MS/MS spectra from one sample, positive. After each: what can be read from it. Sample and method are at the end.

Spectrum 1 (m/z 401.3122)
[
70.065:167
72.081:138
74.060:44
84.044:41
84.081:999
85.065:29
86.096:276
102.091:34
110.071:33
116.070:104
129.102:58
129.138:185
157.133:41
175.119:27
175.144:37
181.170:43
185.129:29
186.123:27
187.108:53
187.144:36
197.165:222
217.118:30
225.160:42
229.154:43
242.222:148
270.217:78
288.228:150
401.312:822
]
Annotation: C20H41N4O4+; most likely C20H40N4O4 as [M+H]+. No structure assigned. Confidence 0.99. It comes off at 1.5 min.
Fragment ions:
- 70.065 C4H8N+
- 72.081 C4H10N+
- 74.060 C3H8NO+
- 84.044 C4H6NO+
- 84.081 C5H10N+
- 86.096 C5H12N+
- 116.070 C5H10NO2+
- 129.102 C6H13N2O+
- 129.138 C7H17N2+
- 157.133 C8H17N2O+
- 181.170 C11H21N2+
- 187.108 C8H15N2O3+
- 197.165 C11H21N2O+
- 225.160 C12H21N2O2+
- 229.154 C11H21N2O3+
- 242.222 C13H28N3O+
- 270.217 C14H28N3O2+
- 288.228 C14H30N3O3+
- 401.312 precursor

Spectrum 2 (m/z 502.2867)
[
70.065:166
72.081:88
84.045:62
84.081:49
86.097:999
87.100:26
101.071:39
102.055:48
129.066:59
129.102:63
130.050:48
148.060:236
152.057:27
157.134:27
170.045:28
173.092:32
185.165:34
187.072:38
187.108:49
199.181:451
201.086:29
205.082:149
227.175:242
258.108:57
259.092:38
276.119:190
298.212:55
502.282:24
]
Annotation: C22H40N5O8+; most likely C22H39N5O8 as [M+H]+. No structure assigned. Class: Polypeptides. Confidence 0.97. It comes off at 1.4 min.
Fragment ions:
- 70.065 C4H8N+
- 72.081 C4H10N+
- 84.045 C4H6NO+
- 84.081 C5H10N+
- 86.097 C5H12N+
- 102.055 C4H8NO2+
- 129.066 C5H9N2O2+
- 129.102 C6H13N2O+
- 130.050 C5H8NO3+
- 148.060 C5H10NO4+
- 187.108 C8H15N2O3+
- 199.181 C11H23N2O+
- 205.082 C7H13N2O5+
- 227.175 C12H23N2O2+
- 258.108 C10H16N3O5+
- 276.119 C10H18N3O6+
- 298.212 C15H28N3O3+
- 502.282 precursor

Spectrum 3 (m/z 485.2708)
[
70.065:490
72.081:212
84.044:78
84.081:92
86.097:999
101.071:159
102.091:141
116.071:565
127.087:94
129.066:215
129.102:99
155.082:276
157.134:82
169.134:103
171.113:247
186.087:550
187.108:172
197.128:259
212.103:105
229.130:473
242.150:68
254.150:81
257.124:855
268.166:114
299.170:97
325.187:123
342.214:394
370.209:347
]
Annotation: C21H37N6O7+; most likely C21H36N6O7 as [M+H]+. No structure assigned. Class: Polypeptides. Confidence 0.95. It comes off at 1.3 min.
Fragment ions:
- 70.065 C4H8N+
- 72.081 C4H10N+
- 84.044 C4H6NO+
- 84.081 C5H10N+
- 86.097 C5H12N+
- 101.071 C4H9N2O+
- 102.091 C5H12NO+
- 116.071 C5H10NO2+
- 127.087 C6H11N2O+
- 129.066 C5H9N2O2+
- 129.102 C6H13N2O+
- 155.082 C7H11N2O2+
- 157.134 C8H17N2O+
- 169.134 C9H17N2O+
- 171.113 C8H15N2O2+
- 186.087 C7H12N3O3+
- 187.108 C8H15N2O3+
- 197.128 C10H17N2O2+
- 212.103 C9H14N3O3+
- 229.130 C9H17N4O3+
- 242.150 C11H20N3O3+
- 254.150 C12H20N3O3+
- 257.124 C10H17N4O4+
- 268.166 C13H22N3O3+
- 299.170 C13H23N4O4+
- 325.187 C15H25N4O4+
- 342.214 C15H28N5O4+
- 370.209 C16H28N5O5+

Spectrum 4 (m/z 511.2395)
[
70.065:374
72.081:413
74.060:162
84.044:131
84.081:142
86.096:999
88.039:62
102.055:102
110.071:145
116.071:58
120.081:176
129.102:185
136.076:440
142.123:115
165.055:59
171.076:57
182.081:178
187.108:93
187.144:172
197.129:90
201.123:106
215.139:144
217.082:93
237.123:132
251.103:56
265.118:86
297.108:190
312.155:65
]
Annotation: C23H35N4O9+; most likely C23H34N4O9 as [M+H]+. No structure assigned. Class: Polypeptides. Confidence 0.91. It comes off at 1.5 min.
Fragment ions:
- 70.065 C4H8N+
- 72.081 C4H10N+
- 74.060 C3H8NO+
- 84.044 C4H6NO+
- 84.081 C5H10N+
- 86.096 C5H12N+
- 88.039 C3H6NO2+
- 102.055 C4H8NO2+
- 110.071 C5H8N3+
- 116.071 C5H10NO2+
- 120.081 C8H10N+
- 129.102 C6H13N2O+
- 136.076 C8H10NO+
- 142.123 C8H16NO+
- 165.055 C9H9O3+
- 171.076 C7H11N2O3+
- 182.081 C9H12NO3+
- 187.108 C8H15N2O3+
- 187.144 C9H19N2O2+
- 197.129 C10H17N2O2+
- 201.123 C9H17N2O3+
- 215.139 C10H19N2O3+
- 217.082 C8H13N2O5+
- 237.123 C12H17N2O3+
- 251.103 C12H15N2O4+
- 265.118 C13H17N2O4+
- 297.108 C13H17N2O6+
- 312.155 C14H22N3O5+
Chance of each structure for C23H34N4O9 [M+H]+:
- CC(C)CC(N)C(=O)NC(C(=O)NC(CC(=O)O)C(=O)NC(Cc1ccc(O)cc1)C(=O)O)C(C)O (in silico) (15%)
- CCC(C)C(N)C(=O)NC(C(=O)NC(CC(=O)O)C(=O)NC(Cc1ccc(O)cc1)C(=O)O)C(C)O (in silico) (3%)
- none of these (82%)

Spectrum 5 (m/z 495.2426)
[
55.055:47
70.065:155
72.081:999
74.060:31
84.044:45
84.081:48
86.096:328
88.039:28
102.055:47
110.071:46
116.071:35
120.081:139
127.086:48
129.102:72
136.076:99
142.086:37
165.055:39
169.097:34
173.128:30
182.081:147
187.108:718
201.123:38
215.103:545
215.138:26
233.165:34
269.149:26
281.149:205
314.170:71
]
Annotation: C23H35N4O8+; most likely C23H34N4O8 as [M+H]+. No structure assigned. Class: Polypeptides. Confidence 0.99. It comes off at 1.7 min.
Fragment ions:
- 55.055 C4H7+
- 70.065 C4H8N+
- 72.081 C4H10N+
- 84.044 C4H6NO+
- 84.081 C5H10N+
- 86.096 C5H12N+
- 102.055 C4H8NO2+
- 110.071 C5H8N3+
- 120.081 C8H10N+
- 127.086 C6H11N2O+
- 129.102 C6H13N2O+
- 136.076 C8H10NO+
- 182.081 C9H12NO3+
- 187.108 C8H15N2O3+
- 215.103 C9H15N2O4+
- 281.149 C14H21N2O4+
- 314.170 C14H24N3O5+
Chance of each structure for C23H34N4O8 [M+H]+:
- CC(C)C(NC(=O)C(N)CC(=O)O)C(=O)NC(C(=O)NC(Cc1ccc(O)cc1)C(=O)O)C(C)C (in silico) (9%)
- CCCC(NC(=O)C(N)CC(=O)O)C(=O)NC(C(=O)NC(Cc1ccc(O)cc1)C(=O)O)C(C)C (4%)
- none of these (87%)

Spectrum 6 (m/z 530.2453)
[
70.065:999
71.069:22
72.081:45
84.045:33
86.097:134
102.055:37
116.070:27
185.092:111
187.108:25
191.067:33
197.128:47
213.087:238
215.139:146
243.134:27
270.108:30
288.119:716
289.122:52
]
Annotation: Ion formula C22H36N5O10+; adduct and structure open. Class: Polypeptides. Confidence 0.99. It comes off at 1.3 min.
Fragment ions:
- 70.065 C4H8N+
- 72.081 C4H10N+
- 86.097 C5H12N+
- 185.092 C8H13N2O3+
- 197.128 C10H17N2O2+
- 213.087 C9H13N2O4+
- 215.139 C10H19N2O3+
- 288.119 C11H18N3O6+

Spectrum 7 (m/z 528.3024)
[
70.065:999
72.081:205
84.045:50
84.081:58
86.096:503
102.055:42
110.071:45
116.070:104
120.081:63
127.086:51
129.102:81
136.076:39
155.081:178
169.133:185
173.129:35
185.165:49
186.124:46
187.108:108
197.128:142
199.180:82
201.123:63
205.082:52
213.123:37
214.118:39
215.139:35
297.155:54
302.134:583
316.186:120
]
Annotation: C24H42N5O8+; most likely C24H41N5O8 as [M+H]+. No structure assigned. Class: Polypeptides. Confidence 0.96. It comes off at 1.8 min.
Fragment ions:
- 70.065 C4H8N+
- 72.081 C4H10N+
- 84.045 C4H6NO+
- 84.081 C5H10N+
- 86.096 C5H12N+
- 102.055 C4H8NO2+
- 110.071 C5H8N3+
- 116.070 C5H10NO2+
- 120.081 C8H10N+
- 127.086 C6H11N2O+
- 129.102 C6H13N2O+
- 155.081 C7H11N2O2+
- 169.133 C9H17N2O+
- 185.165 C10H21N2O+
- 186.124 C8H16N3O2+
- 187.108 C8H15N2O3+
- 197.128 C10H17N2O2+
- 199.180 C11H23N2O+
- 201.123 C9H17N2O3+
- 205.082 C7H13N2O5+
- 302.134 C12H20N3O6+
- 316.186 C14H26N3O5+

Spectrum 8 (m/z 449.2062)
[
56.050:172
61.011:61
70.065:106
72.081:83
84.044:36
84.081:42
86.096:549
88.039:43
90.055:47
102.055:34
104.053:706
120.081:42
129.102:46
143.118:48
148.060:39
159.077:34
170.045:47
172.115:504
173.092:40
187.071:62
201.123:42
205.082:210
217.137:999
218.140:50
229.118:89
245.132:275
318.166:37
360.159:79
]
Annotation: C18H33N4O7S+; most likely C18H32N4O7S as [M+H]+. No structure assigned. Class: Polypeptides. Confidence 0.99. It comes off at 1.6 min.
Fragment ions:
- 56.050 C3H6N+
- 61.011 C2H5S+
- 70.065 C4H8N+
- 72.081 C4H10N+
- 84.081 C5H10N+
- 86.096 C5H12N+
- 88.039 C3H6NO2+
- 90.055 C3H8NO2+
- 104.053 C4H10NS+
- 120.081 C8H10N+
- 129.102 C6H13N2O+
- 143.118 C7H15N2O+
- 170.045 C7H8NO4+
- 172.115 C9H18NS+
- 173.092 C7H13N2O3+
- 187.071 C7H11N2O4+
- 201.123 C9H17N2O3+
- 205.082 C7H13N2O5+
- 217.137 C10H21N2OS+
- 229.118 C10H17N2O4+
- 245.132 C11H21N2O2S+
- 360.159 C15H26N3O5S+ (C3H7NO2 lost)
Chance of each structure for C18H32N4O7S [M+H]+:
- CSCCC(N)C(=O)NC(CC(C)C)C(=O)NC(CC(=O)O)C(=O)NC(C)C(=O)O (in silico) (11%)
- none of these (89%)

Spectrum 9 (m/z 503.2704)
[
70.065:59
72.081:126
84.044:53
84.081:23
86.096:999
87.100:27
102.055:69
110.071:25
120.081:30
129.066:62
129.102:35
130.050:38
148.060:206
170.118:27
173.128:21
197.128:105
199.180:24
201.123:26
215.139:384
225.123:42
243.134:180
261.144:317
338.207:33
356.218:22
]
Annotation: C22H39N4O9+; most likely C22H38N4O9 as [M+H]+. No structure assigned. Class: Polypeptides. Confidence 0.98. It comes off at 1.7 min.
Fragment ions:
- 70.065 C4H8N+
- 72.081 C4H10N+
- 84.044 C4H6NO+
- 86.096 C5H12N+
- 102.055 C4H8NO2+
- 129.066 C5H9N2O2+
- 148.060 C5H10NO4+
- 197.128 C10H17N2O2+
- 215.139 C10H19N2O3+
- 225.123 C11H17N2O3+
- 243.134 C11H19N2O4+
- 261.144 C11H21N2O5+

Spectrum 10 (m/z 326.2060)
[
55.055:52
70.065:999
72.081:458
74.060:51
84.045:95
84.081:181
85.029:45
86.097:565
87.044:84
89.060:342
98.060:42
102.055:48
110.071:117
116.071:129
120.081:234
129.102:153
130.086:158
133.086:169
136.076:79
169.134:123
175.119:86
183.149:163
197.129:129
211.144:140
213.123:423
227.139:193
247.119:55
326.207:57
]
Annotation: C16H28N3O4+; most likely C16H27N3O4 as [M+H]+. No structure assigned. Class: Polypeptides. Confidence 0.91. It comes off at 1.4 min.
Fragment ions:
- 55.055 C4H7+
- 70.065 C4H8N+
- 72.081 C4H10N+
- 74.060 C3H8NO+
- 84.045 C4H6NO+
- 84.081 C5H10N+
- 85.029 C4H5O2+
- 86.097 C5H12N+
- 87.044 C4H7O2+
- 98.060 C5H8NO+
- 102.055 C4H8NO2+
- 110.071 C5H8N3+
- 116.071 C5H10NO2+
- 120.081 C8H10N+
- 129.102 C6H13N2O+
- 130.086 C6H12NO2+
- 136.076 C8H10NO+
- 169.134 C9H17N2O+
- 183.149 C10H19N2O+
- 197.129 C10H17N2O2+
- 211.144 C11H19N2O2+
- 213.123 C10H17N2O3+
- 227.139 C11H19N2O3+ (C5H9NO lost)
- 326.207 precursor
Chance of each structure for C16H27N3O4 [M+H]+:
- Ile-Pro-Pro, CCC(C)C(N)C(=O)N1CCCC1C(=O)N1CCCC1C(=O)O (56%)
- Leu-Pro-Pro, CC(C)CC(N)C(=O)N1CCCC1C(=O)N1CCCC1C(=O)O (13%)
- none of these (31%)

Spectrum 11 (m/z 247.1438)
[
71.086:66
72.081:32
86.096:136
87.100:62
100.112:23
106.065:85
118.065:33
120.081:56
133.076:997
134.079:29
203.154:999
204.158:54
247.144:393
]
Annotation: Ion formula C14H19N2O2+; adduct and structure open. Confidence 0.90. It comes off at 1.8 min.
Fragment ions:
- 71.086 C5H11+
- 86.096 C5H12N+
- 106.065 C7H8N+
- 120.081 C8H10N+
- 133.076 C8H9N2+
- 203.154 C13H19N2+ (CO2 lost)
- 247.144 precursor

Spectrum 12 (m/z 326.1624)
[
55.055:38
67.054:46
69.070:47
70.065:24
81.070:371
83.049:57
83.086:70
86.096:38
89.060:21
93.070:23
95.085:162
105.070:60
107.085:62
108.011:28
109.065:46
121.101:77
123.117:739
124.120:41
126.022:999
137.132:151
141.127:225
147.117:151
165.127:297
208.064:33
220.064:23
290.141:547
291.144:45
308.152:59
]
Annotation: C13H28NO6S+; most likely C13H27NO6S as [M+H]+. No structure assigned. Class: Fatty Acyls. Confidence 0.99. It comes off at 1.8 min.
Fragment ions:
- 67.054 C5H7+
- 69.070 C5H9+
- 81.070 C6H9+
- 83.049 C5H7O+
- 83.086 C6H11+
- 95.085 C7H11+
- 105.070 C8H9+
- 107.085 C8H11+
- 109.065 C7H9O+
- 121.101 C9H13+
- 123.117 C9H15+
- 126.022 C2H8NO3S+
- 137.132 C10H17+
- 141.127 C9H17O+
- 147.117 C11H15+
- 165.127 C11H17O+
- 290.141 C13H24NO4S+ (2 H2O lost)
- 308.152 C13H26NO5S+ (H2O lost)

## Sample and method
Source given for the study: environmental samples
MS platform: Q Exactive
Preparation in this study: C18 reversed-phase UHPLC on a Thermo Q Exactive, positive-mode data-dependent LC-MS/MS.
Sample: method: C18 reversed-phase UHPLC, Q Exactive, positive mode
Project: EMP 500 Metabolomics
